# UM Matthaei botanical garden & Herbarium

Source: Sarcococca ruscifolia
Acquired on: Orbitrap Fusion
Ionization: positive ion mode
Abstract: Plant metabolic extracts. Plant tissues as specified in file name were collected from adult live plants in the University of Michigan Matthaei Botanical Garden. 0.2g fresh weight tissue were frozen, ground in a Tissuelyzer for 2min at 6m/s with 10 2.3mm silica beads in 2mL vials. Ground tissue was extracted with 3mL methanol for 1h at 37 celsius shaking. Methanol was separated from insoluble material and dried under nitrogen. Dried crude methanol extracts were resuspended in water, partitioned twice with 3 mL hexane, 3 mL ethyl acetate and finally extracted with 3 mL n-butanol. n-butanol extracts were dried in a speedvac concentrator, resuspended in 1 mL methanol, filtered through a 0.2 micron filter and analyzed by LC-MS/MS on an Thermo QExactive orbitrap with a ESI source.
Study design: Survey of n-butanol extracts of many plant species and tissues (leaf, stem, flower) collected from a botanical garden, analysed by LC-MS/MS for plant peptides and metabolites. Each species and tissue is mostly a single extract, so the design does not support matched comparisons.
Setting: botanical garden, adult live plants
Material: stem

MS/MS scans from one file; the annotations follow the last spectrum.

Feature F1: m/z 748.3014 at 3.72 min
strong (>30%): 181.086 [C10H13O3+] 191.070 [C11H11O3+] 209.080 [C11H13O4+]
medium (5-30%): 85.029 [C4H5O2+] 145.049 [C6H9O4+] 149.059 [C9H9O2+] 161.060 [C10H9O2+] 193.085 [C11H13O3+] 371.132
weak (<5%): 97.029 127.039 [C6H7O3+] 133.028 165.055 177.054 [C10H9O3+]
Feature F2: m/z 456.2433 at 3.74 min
strong (>30%): 73.029 97.029 [C5H5O2+] 109.101 [C8H13+] 115.039 [C5H7O3+] 127.112 [C8H15O+]
medium (5-30%): 57.034 [C3H5O+] 69.034 [C4H5O+] 83.086 [C6H11+] 85.029 [C4H5O2+] 127.039 [C6H7O3+] 133.049 [C5H9O4+] 145.049 [C6H9O4+] 241.070 [C11H13O6+] 259.081
Feature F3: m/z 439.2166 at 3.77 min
strong (>30%): 73.029 [C3H5O2+] 85.029 [C4H5O2+] 97.029 [C5H5O2+] 109.101 [C8H13+] 115.039 [C5H7O3+] 127.112 [C8H15O+]
medium (5-30%): 57.034 [C3H5O+] 67.055 [C5H7+] 69.034 [C4H5O+] 83.086 [C6H11+] 127.039 [C6H7O3+] 133.049 [C5H9O4+] 145.049 [C6H9O4+] 177.055 [C10H9O3+]
Feature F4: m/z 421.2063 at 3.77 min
strong (>30%): 69.070 [C5H9+] 73.029 [C3H5O2+] 85.029 [C4H5O2+] 97.029 [C5H5O2+] 109.101 [C8H13+] 115.039 [C5H7O3+] 127.112 [C8H15O+] 133.049 [C5H9O4+]
medium (5-30%): 57.034 [C3H5O+] 67.055 [C5H7+] 69.034 [C4H5O+] 83.086 [C6H11+] 127.039 [C6H7O3+] 145.049 [C6H9O4+]
Feature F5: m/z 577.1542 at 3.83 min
strong (>30%): 325.070 [C18H13O6+] 349.070 [C20H13O6+] 379.080 [C21H15O7+] 391.081 403.080 409.091 [C22H17O8+] 421.090 427.102 [C22H19O9+] 439.101 [C23H19O9+] 457.112 [C23H21O10+] 481.111 499.122 [C25H23O11+ (loss of C2H6O3)] 523.123 [C27H23O11+ (loss of 3 H2O)] 541.133 [C27H25O12+ (loss of 2 H2O)]
Feature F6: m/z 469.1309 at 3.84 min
strong (>30%): 317.084 [C11H18NaO9+] 469.129 [precursor]
medium (5-30%): 232.070 [C11H13NaO4+•] 259.078 [C9H16NaO7+] 438.148
weak (<5%): 113.021 175.036 [C8H8NaO3+] 185.041 [C6H10NaO5+] 201.036 [C6H10NaO6+] 203.053 233.078 337.088 437.103 439.156
Feature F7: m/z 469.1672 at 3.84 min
strong (>30%): 317.084 [C11H18NaO9+] 469.171 [precursor]
medium (5-30%): 232.070 259.078 [C9H16NaO7+] 337.089 [C14H18NaO8+] 437.104 438.147 439.156 [C19H28NaO10+ (loss of CH2O)]
weak (<5%): 175.037 185.042 201.036
Feature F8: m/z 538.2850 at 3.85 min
strong (>30%): 173.132 [C13H17+] 191.143 [C13H19O+] 209.153 [C13H21O2+]
medium (5-30%): 83.050 [C5H7O+] 97.029 [C5H5O2+] 109.065 [C7H9O+] 109.101 [C8H13+] 115.039 [C5H7O3+] 121.101 [C9H13+] 133.049 [C5H9O4+] 133.101 [C10H13+] 149.132 [C11H17+] 153.091 [C9H13O2+] 227.164 [C13H23O3+]
Feature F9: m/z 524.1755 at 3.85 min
strong (>30%): 131.049 [C9H7O+] 163.075 [C10H11O2+] 183.029 [C8H7O5+]
medium (5-30%): 165.018 [C8H5O4+]
Feature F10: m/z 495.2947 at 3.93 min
strong (>30%): 151.111 [C10H15O+] 387.231 405.241 [C27H33O3+ (loss of H10O5)] 423.253 [C27H35O4+ (loss of H8O4)] 441.263 [C27H37O5+ (loss of 3 H2O)] 459.273 [C27H39O6+ (loss of 2 H2O)]
medium (5-30%): 263.143 [C19H19O+] 275.128 [C16H19O4+] 279.137 281.153 301.180 [C19H25O3+] 347.199 365.211 [C24H29O3+] 373.198
Feature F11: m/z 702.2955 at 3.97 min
strong (>30%): 331.153 [C19H23O5+]
medium (5-30%): 151.075 [C9H11O2+] 189.091 [C12H13O2+] 219.101 [C13H15O3+] 287.127 [C17H19O4+] 313.143 [C19H21O4+]
weak (<5%): 137.060 163.075 177.091 207.101 255.101 281.117 285.111 [C17H17O4+] 343.154
Feature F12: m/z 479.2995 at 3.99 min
strong (>30%): 301.179 [C19H25O3+] 443.279 [C27H39O5+ (loss of 2 H2O)]
medium (5-30%): 69.070 [C5H9+] 115.075 [C6H11O2+] 141.091 [C8H13O2+] 195.138 249.148 283.169 299.164 303.194 329.211 [C21H29O3+] 407.257 [C27H35O3+ (loss of H8O4)] 425.268 [C27H37O4+ (loss of 3 H2O)] 461.289 [C27H41O6+ (loss of H2O)]

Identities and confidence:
F1 (748.3014): Likely formula C33H46O18 ([M+NH4]+, ion C33H50NO18+).
F2 (456.2433): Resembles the [M+NH4]+ spectrum of a known compound (CC(O)C=CC1C(C)CC(OC2OC(COC3OCC(O)(CO)C3O)C(O)C(O)C2O)CC1(C)C, m/z 524.3065); the precursor differs by -C5H8. Likely C19H34O11, observed as [M+NH4]+. The formula is firmer than the structure.
F3 (439.2166): Ion formula C19H35O11+; adduct and structure open. Class: Fatty Acyls.
F4 (421.2063): Ion formula C19H33O10+; adduct and structure open. Class: Fatty Acyls.
F5 (577.1542): Ion formula C27H29O14+; adduct and structure open.
Candidates for C27H30O15 [M+H-H2O]+, with the chance of each: Vicenin 2, O=c1cc(-c2ccc(O)cc2)oc2c(C3OC(CO)C(O)C(O)C3O)c(O)c(C3OC(CO)C(O)C(O)C3O)c(O)c12 0.20; O=c1c(-c2ccc(O)cc2)coc2c(C3OC(CO)C(O)C(O)C3O)c(O)c(C3OC(CO)C(O)C(O)C3O)c(O)c12 0.06; not listed 0.74
F6 (469.1309): Likely formula C19H26O12 ([M+Na]+, ion C19H26NaO12+).
F7 (469.1672): Likely formula C20H30O11 ([M+Na]+, ion C20H30NaO11+).
F8 (538.2850): Likely formula C24H40O12 ([M+NH4]+, ion C24H44NO12+).
F9 (524.1755): Ion formula probably C24H30NO12+.
F10 (495.2947): Ion formula C27H43O8+; adduct and structure open. Class: Steroids and steroid derivatives.
F11 (702.2955): Likely formula C32H44O16 ([M+NH4]+, ion C32H48NO16+). Class: 2-arylbenzofuran flavonoids.
F12 (479.2995): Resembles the [M+H-H2O]+ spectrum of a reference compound (CC(CC(O)C(C)(O)C1CCC2(O)C3=CC(=O)C4CC(O)C(O)CC4(C)C3CCC12C)C(C)(O)CO, m/z 493.3160); the precursor differs by -CH2. That gives C27H43O7+. The formula is firmer than the structure.
